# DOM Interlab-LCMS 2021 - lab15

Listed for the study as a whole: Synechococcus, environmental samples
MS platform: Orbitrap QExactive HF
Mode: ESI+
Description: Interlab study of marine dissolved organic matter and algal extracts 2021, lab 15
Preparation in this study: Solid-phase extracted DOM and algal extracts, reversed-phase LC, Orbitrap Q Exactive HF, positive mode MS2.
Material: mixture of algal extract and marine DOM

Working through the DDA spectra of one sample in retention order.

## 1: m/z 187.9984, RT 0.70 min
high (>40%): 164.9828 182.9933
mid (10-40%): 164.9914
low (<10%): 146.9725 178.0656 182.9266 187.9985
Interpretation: No confident match or formula.

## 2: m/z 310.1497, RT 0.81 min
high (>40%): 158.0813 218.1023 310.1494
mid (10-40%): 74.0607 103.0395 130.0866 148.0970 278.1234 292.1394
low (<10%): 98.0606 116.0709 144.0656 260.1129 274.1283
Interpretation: The ion is C12H24NO8+. (p = 0.97).
Peaks:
m/z 74.0607 C3H8NO+
m/z 98.0606 C5H8NO+
m/z 103.0395 C4H7O3+
m/z 116.0709 C5H10NO2+
m/z 130.0866 C6H12NO2+
m/z 144.0656 C6H10NO3+
m/z 148.0970 C6H14NO3+
m/z 158.0813 C7H12NO3+
m/z 218.1023 C9H16NO5+
m/z 260.1129 C11H18NO6+
m/z 274.1283 C12H20NO6+
m/z 278.1234 C11H20NO7+
m/z 292.1394 C12H22NO7+
m/z 310.1494 C12H24NO8+ (precursor)

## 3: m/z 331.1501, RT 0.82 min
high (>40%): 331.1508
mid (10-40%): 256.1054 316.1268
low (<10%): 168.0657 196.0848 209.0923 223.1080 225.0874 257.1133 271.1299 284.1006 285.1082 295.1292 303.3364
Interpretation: Likely formula C14H22N2O7 ([M+H]+, ion C14H23N2O7+). (p = 0.99).
Peaks:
m/z 209.0923 C10H13N2O3+
m/z 223.1080 C11H15N2O3+
m/z 225.0874 C10H13N2O4+
m/z 256.1054 C11H16N2O5+•
m/z 257.1133 C11H17N2O5+
m/z 284.1006 C12H16N2O6+•
m/z 285.1082 C12H17N2O6+
m/z 295.1292 C14H19N2O5+
m/z 316.1268 C13H20N2O7+•
m/z 331.1508 C14H23N2O7+ (precursor)

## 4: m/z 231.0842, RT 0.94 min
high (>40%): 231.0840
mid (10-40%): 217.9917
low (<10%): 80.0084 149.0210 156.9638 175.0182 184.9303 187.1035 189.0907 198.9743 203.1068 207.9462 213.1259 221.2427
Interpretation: No confident match or formula.

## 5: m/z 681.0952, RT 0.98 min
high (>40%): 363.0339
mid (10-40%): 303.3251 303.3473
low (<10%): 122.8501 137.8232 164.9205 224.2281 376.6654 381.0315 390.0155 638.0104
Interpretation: Unassigned.

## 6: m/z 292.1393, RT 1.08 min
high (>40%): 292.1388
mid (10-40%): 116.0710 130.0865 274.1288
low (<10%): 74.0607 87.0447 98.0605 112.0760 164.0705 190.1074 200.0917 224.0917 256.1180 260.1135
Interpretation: The ion is C12H22NO7+. (p = 0.99).
Peaks:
m/z 74.0607 C3H8NO+
m/z 87.0447 C4H7O2+
m/z 98.0605 C5H8NO+
m/z 112.0760 C6H10NO+
m/z 116.0710 C5H10NO2+
m/z 130.0865 C6H12NO2+
m/z 164.0705 C9H10NO2+
m/z 190.1074 C8H16NO4+
m/z 200.0917 C9H14NO4+
m/z 224.0917 C11H14NO4+
m/z 256.1180 C12H18NO5+
m/z 260.1135 C11H18NO6+
m/z 274.1288 C12H20NO6+
m/z 292.1388 C12H22NO7+ (precursor)

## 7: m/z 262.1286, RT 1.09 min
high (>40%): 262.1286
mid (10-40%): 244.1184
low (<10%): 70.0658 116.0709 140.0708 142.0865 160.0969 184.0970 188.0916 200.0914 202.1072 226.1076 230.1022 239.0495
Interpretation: The ion is C11H20NO6+. (p = 0.98).
Peaks:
m/z 70.0658 C4H8N+
m/z 116.0709 C5H10NO2+
m/z 140.0708 C7H10NO2+
m/z 142.0865 C7H12NO2+
m/z 160.0969 C7H14NO3+
m/z 184.0970 C9H14NO3+
m/z 188.0916 C8H14NO4+
m/z 200.0914 C9H14NO4+
m/z 202.1072 C9H16NO4+
m/z 226.1076 C11H16NO4+
m/z 230.1022 C10H16NO5+
m/z 244.1184 C11H18NO5+
m/z 262.1286 C11H20NO6+ (precursor)

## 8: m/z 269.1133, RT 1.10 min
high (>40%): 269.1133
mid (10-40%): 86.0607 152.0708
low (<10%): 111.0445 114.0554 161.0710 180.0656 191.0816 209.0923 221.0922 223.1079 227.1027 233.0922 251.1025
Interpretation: The ion is C12H17N2O5+. (p = 0.97).
Peaks:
m/z 86.0607 C4H8NO+
m/z 111.0445 C6H7O2+
m/z 114.0554 C5H8NO2+
m/z 152.0708 C8H10NO2+
m/z 161.0710 C9H9N2O+
m/z 180.0656 C9H10NO3+
m/z 191.0816 C10H11N2O2+
m/z 209.0923 C10H13N2O3+
m/z 221.0922 C11H13N2O3+
m/z 223.1079 C11H15N2O3+
m/z 227.1027 C10H15N2O4+
m/z 233.0922 C12H13N2O3+
m/z 251.1025 C12H15N2O4+
m/z 269.1133 C12H17N2O5+ (precursor)

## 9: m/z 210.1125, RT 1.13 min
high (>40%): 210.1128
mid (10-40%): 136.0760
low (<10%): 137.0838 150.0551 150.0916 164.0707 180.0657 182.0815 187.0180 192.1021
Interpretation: The ion is C11H16NO3+. (p = 1.00).
Peaks:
m/z 136.0760 C8H10NO+
m/z 150.0551 C8H8NO2+
m/z 192.1021 C11H14NO2+
m/z 210.1128 C11H16NO3+ (precursor)

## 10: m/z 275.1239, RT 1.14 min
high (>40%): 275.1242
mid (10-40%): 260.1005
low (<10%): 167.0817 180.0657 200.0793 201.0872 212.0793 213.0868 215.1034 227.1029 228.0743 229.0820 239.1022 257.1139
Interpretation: Likely formula C11H18N2O6 ([M+H]+, ion C11H19N2O6+). (p = 0.98).
Peaks:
m/z 167.0817 C8H11N2O2+
m/z 180.0657 C9H10NO3+
m/z 200.0793 C8H12N2O4+•
m/z 201.0872 C8H13N2O4+
m/z 213.0868 C9H13N2O4+
m/z 215.1034 C9H15N2O4+
m/z 227.1029 C10H15N2O4+
m/z 229.0820 C9H13N2O5+
m/z 239.1022 C11H15N2O4+
m/z 257.1139 C11H17N2O5+
m/z 260.1005 C10H16N2O6+•
m/z 275.1242 C11H19N2O6+ (precursor)

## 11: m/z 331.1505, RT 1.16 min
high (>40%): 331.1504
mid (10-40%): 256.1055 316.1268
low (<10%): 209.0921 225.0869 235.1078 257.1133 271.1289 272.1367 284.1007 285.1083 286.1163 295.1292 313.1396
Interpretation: Likely formula C14H22N2O7 ([M+H]+, ion C14H23N2O7+). Class: Carboxylic acids and derivatives. (p = 1.00).
Peaks:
m/z 209.0921 C10H13N2O3+
m/z 225.0869 C10H13N2O4+
m/z 256.1055 C11H16N2O5+•
m/z 257.1133 C11H17N2O5+
m/z 285.1083 C12H17N2O6+
m/z 295.1292 C14H19N2O5+
m/z 316.1268 C13H20N2O7+•
m/z 331.1504 C14H23N2O7+ (precursor)

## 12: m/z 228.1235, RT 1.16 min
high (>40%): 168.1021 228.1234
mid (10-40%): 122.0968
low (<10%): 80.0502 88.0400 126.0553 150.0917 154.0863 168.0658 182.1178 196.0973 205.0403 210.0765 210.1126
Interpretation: The ion is C11H18NO4+. Class: Carboxylic acids and derivatives. (p = 1.00).
Peaks:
m/z 80.0502 C5H6N+
m/z 88.0400 C3H6NO2+
m/z 122.0968 C8H12N+
m/z 126.0553 C6H8NO2+
m/z 150.0917 C9H12NO+
m/z 154.0863 C8H12NO2+
m/z 168.0658 C8H10NO3+
m/z 168.1021 C9H14NO2+
m/z 182.1178 C10H16NO2+
m/z 196.0973 C10H14NO3+
m/z 210.1126 C11H16NO3+
m/z 228.1234 C11H18NO4+ (precursor)

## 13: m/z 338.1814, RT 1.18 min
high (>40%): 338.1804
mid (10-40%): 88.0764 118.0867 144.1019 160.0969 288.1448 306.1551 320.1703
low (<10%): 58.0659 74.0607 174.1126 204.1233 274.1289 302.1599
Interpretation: The ion is C14H28NO8+. (p = 1.00).
Peaks:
m/z 58.0659 C3H8N+
m/z 74.0607 C3H8NO+
m/z 88.0764 C4H10NO+
m/z 118.0867 C5H12NO2+
m/z 144.1019 C7H14NO2+
m/z 160.0969 C7H14NO3+
m/z 174.1126 C8H16NO3+
m/z 204.1233 C9H18NO4+
m/z 274.1289 C12H20NO6+
m/z 288.1448 C13H22NO6+
m/z 302.1599 C14H24NO6+
m/z 306.1551 C13H24NO7+
m/z 320.1703 C14H26NO7+
m/z 338.1804 C14H28NO8+ (precursor)

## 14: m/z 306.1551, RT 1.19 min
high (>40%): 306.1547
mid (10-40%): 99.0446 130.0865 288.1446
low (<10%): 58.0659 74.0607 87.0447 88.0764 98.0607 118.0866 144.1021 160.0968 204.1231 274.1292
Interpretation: The ion is C13H24NO7+. (p = 0.99).
Peaks:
m/z 58.0659 C3H8N+
m/z 74.0607 C3H8NO+
m/z 87.0447 C4H7O2+
m/z 88.0764 C4H10NO+
m/z 98.0607 C5H8NO+
m/z 99.0446 C5H7O2+
m/z 118.0866 C5H12NO2+
m/z 130.0865 C6H12NO2+
m/z 144.1021 C7H14NO2+
m/z 160.0968 C7H14NO3+
m/z 204.1231 C9H18NO4+
m/z 274.1292 C12H20NO6+
m/z 288.1446 C13H22NO6+
m/z 306.1547 C13H24NO7+ (precursor)

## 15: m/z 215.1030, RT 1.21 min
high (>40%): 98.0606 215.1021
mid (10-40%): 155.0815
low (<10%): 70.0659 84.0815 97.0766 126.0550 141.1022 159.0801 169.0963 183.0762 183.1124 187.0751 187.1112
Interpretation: Likely formula C9H14N2O4 ([M+H]+, ion C9H15N2O4+). Class: Carboxylic acids and derivatives. (p = 0.81).
Peaks:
m/z 98.0606 C5H8NO+
m/z 155.0815 C7H11N2O2+
m/z 183.0762 C8H11N2O3+
m/z 215.1021 C9H15N2O4+ (precursor)
Ranked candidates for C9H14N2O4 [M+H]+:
CC(NC(=O)C1CCC(=O)N1C)C(=O)O (in silico): 20%
something else: 80%

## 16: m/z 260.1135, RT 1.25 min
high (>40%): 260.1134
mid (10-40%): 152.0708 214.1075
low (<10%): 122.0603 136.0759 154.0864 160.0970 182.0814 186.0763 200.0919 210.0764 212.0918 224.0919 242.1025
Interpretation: Likely formula C11H17NO6 ([M+H]+, ion C11H18NO6+). Class: Carboxylic acids and derivatives. (p = 0.97).
Peaks:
m/z 122.0603 C7H8NO+
m/z 136.0759 C8H10NO+
m/z 152.0708 C8H10NO2+
m/z 154.0864 C8H12NO2+
m/z 160.0970 C7H14NO3+
m/z 182.0814 C9H12NO3+
m/z 186.0763 C8H12NO4+
m/z 200.0919 C9H14NO4+
m/z 210.0764 C10H12NO4+
m/z 212.0918 C10H14NO4+
m/z 214.1075 C10H16NO4+
m/z 224.0919 C11H14NO4+
m/z 242.1025 C11H16NO5+
m/z 260.1134 C11H18NO6+ (precursor)

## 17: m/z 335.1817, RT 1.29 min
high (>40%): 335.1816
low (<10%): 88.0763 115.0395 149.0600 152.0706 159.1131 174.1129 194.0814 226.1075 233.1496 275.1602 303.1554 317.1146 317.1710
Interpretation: Ion formula probably C14H27N2O7+. (p = 0.53).
Peaks:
m/z 88.0763 C4H10NO+
m/z 115.0395 C5H7O3+
m/z 149.0600 C9H9O2+
m/z 152.0706 C8H10NO2+
m/z 159.1131 C7H15N2O2+
m/z 174.1129 C8H16NO3+
m/z 226.1075 C11H16NO4+
m/z 233.1496 C10H21N2O4+
m/z 275.1602 C12H23N2O5+
m/z 303.1554 C13H23N2O6+
m/z 317.1710 C14H25N2O6+
m/z 335.1816 C14H27N2O7+ (precursor)

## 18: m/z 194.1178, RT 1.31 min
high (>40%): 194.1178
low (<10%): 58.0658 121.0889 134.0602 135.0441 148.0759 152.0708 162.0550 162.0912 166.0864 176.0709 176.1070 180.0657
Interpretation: The ion is C11H16NO2+. Possibly formed in the source. (p = 1.00).
Peaks:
m/z 58.0658 C3H8N+
m/z 121.0889 C8H11N+•
m/z 134.0602 C8H8NO+
m/z 135.0441 C8H7O2+
m/z 148.0759 C9H10NO+
m/z 152.0708 C8H10NO2+
m/z 162.0912 C10H12NO+
m/z 166.0864 C9H12NO2+
m/z 176.1070 C11H14NO+
m/z 194.1178 C11H16NO2+ (precursor)

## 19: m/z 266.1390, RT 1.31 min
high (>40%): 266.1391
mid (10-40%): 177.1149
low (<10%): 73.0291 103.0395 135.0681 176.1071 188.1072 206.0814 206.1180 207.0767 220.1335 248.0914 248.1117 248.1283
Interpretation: The ion is C14H20NO4+. (p = 0.99).
Peaks:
m/z 103.0395 C4H7O3+
m/z 176.1071 C11H14NO+
m/z 188.1072 C12H14NO+
m/z 206.1180 C12H16NO2+
m/z 248.1283 C14H18NO3+
m/z 266.1391 C14H20NO4+ (precursor)

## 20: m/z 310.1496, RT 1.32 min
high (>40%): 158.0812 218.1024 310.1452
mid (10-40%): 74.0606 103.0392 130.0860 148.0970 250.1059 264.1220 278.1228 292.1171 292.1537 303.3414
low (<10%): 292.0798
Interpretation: Likely formula C12H23NO8 ([M+H]+, ion C12H24NO8+). (p = 0.88).
Peaks:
m/z 74.0606 C3H8NO+
m/z 103.0392 C4H7O3+
m/z 130.0860 C6H12NO2+
m/z 148.0970 C6H14NO3+
m/z 158.0812 C7H12NO3+
m/z 218.1024 C9H16NO5+
m/z 278.1228 C11H20NO7+
